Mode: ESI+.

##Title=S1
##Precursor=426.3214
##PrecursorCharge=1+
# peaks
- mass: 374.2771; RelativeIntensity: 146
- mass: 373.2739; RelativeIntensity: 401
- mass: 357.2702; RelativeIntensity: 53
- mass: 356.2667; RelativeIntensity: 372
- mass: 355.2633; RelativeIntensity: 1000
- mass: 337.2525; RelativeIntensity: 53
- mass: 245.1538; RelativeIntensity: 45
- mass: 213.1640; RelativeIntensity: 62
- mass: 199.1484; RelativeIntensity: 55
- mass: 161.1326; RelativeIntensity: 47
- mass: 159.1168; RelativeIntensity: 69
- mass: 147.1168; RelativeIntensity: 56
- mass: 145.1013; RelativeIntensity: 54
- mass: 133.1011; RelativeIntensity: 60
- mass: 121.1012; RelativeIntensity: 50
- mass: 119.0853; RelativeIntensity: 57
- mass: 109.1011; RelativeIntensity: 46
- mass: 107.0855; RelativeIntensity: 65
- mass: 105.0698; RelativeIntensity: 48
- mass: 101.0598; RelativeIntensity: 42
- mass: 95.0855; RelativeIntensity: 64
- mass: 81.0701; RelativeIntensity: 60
C24H40O5, seen as [M+NH4]+. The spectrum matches cholic acid, O=C(O)CCC(C)C1CCC2C3C(O)CC4CC(O)CCC4(C)C3CC(O)C12C (MSI level 2). A positional isomer or stereoisomer could give the same spectrum. RT = 4.1 min

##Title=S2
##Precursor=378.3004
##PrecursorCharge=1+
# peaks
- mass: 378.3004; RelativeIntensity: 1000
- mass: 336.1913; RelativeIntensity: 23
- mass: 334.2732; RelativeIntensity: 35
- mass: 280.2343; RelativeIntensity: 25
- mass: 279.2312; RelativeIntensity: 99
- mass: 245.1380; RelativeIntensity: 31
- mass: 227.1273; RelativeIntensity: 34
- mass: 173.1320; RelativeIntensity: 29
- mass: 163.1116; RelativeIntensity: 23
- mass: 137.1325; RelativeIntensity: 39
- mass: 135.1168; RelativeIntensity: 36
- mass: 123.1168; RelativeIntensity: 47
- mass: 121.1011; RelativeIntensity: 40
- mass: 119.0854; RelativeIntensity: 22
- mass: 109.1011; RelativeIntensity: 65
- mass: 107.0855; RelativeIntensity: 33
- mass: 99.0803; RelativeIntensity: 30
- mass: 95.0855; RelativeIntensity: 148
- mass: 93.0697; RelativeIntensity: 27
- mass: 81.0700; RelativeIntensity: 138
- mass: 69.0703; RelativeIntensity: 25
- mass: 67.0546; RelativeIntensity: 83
Composition C23H40NO3+; not identified further. Estimated probability 0.95. RT = 4.2 min

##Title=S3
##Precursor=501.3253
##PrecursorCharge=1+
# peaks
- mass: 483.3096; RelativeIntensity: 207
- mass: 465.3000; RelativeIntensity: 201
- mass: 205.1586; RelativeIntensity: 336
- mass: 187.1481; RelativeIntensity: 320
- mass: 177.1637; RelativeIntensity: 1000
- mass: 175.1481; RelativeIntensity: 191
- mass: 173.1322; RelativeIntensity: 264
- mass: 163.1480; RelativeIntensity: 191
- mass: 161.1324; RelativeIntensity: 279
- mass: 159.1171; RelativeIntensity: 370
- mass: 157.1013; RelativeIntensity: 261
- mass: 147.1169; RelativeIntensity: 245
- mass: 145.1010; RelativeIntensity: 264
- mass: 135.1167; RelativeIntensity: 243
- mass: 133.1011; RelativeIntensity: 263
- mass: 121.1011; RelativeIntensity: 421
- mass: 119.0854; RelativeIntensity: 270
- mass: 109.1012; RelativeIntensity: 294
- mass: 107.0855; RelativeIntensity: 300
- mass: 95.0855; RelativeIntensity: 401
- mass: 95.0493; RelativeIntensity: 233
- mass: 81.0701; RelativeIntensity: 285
Composition C30H45O6+; not identified further. Estimated probability 1.00. RT = 4.2 min

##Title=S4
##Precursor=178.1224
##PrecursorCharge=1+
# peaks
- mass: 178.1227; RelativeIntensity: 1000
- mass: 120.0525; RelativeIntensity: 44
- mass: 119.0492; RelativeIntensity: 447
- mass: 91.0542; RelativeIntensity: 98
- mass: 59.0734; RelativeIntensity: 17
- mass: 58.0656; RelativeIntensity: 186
Composition C11H16NO+; not identified further. Class: Benzene and substituted derivatives. Estimated probability 1.00. RT = 4.2 min.
Structure candidates for C11H16NO [M]+, most likely first: 34% (3-formylphenyl)methyl-trimethylazanium, C[N+](C)(C)Cc1cccc(C=O)c1; 27% (2-formylphenyl)methyl-trimethylazanium, C[N+](C)(C)Cc1ccccc1C=O; 16% trimethyl(phenacyl)azanium, C[N+](C)(C)CC(=O)c1ccccc1; 4% (4-formylphenyl)methyl-trimethylazanium, C[N+](C)(C)Cc1ccc(C=O)cc1; 19% other

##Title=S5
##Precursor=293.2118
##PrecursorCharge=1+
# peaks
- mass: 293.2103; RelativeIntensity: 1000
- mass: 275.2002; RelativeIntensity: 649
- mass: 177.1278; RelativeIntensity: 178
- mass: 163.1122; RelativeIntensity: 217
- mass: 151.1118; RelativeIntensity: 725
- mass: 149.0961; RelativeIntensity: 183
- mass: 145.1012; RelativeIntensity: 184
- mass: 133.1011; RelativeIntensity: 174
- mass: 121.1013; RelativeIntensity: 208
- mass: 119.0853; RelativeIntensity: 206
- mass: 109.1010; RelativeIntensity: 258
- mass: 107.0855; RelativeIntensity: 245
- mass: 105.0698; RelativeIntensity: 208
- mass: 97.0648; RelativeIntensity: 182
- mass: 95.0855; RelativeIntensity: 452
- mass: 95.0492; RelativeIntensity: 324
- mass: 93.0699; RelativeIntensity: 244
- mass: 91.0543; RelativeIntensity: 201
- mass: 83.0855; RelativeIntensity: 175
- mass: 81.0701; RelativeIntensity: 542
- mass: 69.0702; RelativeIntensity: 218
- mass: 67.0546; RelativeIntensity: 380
Composition C18H29O3+; not identified further. Class: Fatty Acyls. Estimated probability 1.00. RT = 4.3 min

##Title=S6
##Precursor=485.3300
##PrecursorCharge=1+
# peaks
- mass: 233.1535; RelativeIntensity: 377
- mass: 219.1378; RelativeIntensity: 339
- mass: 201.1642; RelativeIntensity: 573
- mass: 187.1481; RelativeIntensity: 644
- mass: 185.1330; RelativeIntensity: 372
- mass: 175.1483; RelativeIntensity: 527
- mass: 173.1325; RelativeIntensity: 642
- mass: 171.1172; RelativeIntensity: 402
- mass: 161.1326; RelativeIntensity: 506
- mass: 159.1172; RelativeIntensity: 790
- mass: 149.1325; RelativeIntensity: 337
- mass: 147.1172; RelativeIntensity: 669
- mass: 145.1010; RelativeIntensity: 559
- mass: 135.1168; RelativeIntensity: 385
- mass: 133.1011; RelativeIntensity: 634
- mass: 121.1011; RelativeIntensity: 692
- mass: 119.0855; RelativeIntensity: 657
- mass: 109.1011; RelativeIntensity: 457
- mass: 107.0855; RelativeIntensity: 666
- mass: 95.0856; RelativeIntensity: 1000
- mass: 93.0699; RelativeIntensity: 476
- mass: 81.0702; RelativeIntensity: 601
Composition C30H45O5+; not identified further. Estimated probability 1.00. RT = 4.3 min

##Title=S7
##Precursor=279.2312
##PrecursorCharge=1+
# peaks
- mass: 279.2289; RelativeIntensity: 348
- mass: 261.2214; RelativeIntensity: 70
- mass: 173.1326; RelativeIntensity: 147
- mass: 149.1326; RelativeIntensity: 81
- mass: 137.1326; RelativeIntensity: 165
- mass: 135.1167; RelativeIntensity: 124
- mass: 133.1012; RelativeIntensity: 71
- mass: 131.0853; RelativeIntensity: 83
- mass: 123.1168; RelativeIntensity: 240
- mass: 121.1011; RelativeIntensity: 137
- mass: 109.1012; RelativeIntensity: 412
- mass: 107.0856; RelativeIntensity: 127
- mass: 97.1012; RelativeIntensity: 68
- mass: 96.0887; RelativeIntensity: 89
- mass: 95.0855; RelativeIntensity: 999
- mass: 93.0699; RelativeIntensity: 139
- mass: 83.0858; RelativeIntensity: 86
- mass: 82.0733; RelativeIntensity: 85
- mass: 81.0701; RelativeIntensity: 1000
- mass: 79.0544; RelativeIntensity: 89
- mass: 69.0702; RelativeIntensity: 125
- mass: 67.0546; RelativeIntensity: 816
Composition C18H31O2+; not identified further. Estimated probability 1.00. RT = 4.4 min

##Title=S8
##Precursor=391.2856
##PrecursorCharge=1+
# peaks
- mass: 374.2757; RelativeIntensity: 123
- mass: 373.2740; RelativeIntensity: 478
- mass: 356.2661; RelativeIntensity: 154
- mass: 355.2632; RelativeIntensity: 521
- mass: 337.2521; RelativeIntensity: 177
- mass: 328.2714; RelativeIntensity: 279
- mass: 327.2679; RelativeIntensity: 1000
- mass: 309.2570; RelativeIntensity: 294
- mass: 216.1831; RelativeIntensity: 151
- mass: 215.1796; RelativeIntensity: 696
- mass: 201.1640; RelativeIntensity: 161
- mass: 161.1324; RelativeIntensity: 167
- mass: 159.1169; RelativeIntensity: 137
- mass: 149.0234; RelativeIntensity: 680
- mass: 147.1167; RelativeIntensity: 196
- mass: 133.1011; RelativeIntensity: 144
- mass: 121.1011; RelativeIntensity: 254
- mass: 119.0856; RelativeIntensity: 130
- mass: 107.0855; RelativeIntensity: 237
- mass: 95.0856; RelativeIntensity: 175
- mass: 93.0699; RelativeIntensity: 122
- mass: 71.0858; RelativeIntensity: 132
Formula C24H38O4, ion [M+H]+. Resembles 12-Ketolithocholic acid (CC(CCC(=O)O)C1CCC2C3CCC4CC(O)CCC4(C)C3CC(=O)C12C) but not peak for peak; possibly an isomer. RT = 4.4 min

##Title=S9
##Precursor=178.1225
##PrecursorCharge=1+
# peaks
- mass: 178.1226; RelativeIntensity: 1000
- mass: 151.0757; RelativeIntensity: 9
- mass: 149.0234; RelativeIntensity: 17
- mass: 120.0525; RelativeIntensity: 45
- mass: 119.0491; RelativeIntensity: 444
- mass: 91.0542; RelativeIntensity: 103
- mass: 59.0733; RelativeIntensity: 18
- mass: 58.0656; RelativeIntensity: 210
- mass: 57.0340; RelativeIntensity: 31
Composition C11H16NO+; not identified further. Estimated probability 1.00. RT = 4.4 min.
Structure candidates for C11H16NO [M]+, most likely first: 34% (3-formylphenyl)methyl-trimethylazanium, C[N+](C)(C)Cc1cccc(C=O)c1; 27% (2-formylphenyl)methyl-trimethylazanium, C[N+](C)(C)Cc1ccccc1C=O; 16% trimethyl(phenacyl)azanium, C[N+](C)(C)CC(=O)c1ccccc1; 4% (4-formylphenyl)methyl-trimethylazanium, C[N+](C)(C)Cc1ccc(C=O)cc1; 19% other

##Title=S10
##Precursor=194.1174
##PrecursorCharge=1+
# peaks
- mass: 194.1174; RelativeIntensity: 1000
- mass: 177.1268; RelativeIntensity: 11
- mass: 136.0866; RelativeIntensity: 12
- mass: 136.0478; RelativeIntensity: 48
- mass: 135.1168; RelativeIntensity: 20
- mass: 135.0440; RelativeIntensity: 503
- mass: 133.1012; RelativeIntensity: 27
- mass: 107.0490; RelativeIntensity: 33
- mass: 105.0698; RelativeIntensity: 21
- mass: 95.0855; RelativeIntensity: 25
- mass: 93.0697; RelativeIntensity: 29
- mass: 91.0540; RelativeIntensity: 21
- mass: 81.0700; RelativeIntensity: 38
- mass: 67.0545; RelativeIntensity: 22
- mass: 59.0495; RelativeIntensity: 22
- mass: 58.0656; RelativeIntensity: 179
Composition C11H16NO2+; not identified further. Estimated probability 1.00. RT = 4.5 min.
Structure candidates for C11H16NO2 [M]+, most likely first: 30% (4-carboxyphenyl)methyl-trimethylazanium, C[N+](C)(C)Cc1ccc(C(=O)O)cc1; 70% other

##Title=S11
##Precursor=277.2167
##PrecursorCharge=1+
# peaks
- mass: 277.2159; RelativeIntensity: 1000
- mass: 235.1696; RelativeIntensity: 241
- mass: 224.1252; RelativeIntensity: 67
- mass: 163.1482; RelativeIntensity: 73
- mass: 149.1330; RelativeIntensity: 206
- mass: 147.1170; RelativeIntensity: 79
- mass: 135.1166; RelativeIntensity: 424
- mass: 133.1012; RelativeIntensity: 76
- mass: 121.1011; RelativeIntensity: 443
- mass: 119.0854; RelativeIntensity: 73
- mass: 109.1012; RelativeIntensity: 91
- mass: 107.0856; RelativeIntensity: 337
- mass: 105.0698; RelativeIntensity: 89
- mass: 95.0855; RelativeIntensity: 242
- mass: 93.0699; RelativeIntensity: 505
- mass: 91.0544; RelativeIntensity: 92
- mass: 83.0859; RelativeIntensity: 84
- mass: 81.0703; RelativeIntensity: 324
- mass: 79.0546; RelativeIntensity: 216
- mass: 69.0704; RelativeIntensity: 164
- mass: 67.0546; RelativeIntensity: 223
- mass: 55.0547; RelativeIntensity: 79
Composition C18H29O2+; not identified further. Estimated probability 1.00. RT = 4.5 min

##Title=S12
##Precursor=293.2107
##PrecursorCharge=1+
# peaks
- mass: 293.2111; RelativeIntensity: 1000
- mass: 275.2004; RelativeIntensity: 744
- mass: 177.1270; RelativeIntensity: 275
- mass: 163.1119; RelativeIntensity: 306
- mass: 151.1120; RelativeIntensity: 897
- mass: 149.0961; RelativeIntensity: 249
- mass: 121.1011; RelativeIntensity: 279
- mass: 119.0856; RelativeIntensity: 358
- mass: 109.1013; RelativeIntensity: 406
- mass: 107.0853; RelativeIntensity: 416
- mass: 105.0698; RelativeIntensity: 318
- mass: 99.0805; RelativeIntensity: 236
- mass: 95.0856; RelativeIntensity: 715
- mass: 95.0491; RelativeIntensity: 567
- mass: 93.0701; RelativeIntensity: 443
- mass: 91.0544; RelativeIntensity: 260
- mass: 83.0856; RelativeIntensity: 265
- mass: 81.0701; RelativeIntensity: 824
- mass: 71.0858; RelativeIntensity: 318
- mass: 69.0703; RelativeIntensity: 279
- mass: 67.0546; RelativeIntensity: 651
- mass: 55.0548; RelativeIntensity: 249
Composition C18H29O3+; not identified further. Estimated probability 1.00. RT = 4.5 min

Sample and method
Organism or sample type: Mus musculus
Acquired on: Q Exactive
Preparation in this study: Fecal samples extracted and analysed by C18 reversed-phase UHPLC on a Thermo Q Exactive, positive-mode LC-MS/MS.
Sample: material: feces; latitude and longitude as deposited: 42.06 N, 87.67 W; time: before sleep disruption; method: C18 RP UHPLC, Q Exactive, positive mode; strain: C57BL/6N; treatment: sleep disruption; medium: regular chow diet
Study: ONR MouseStudy
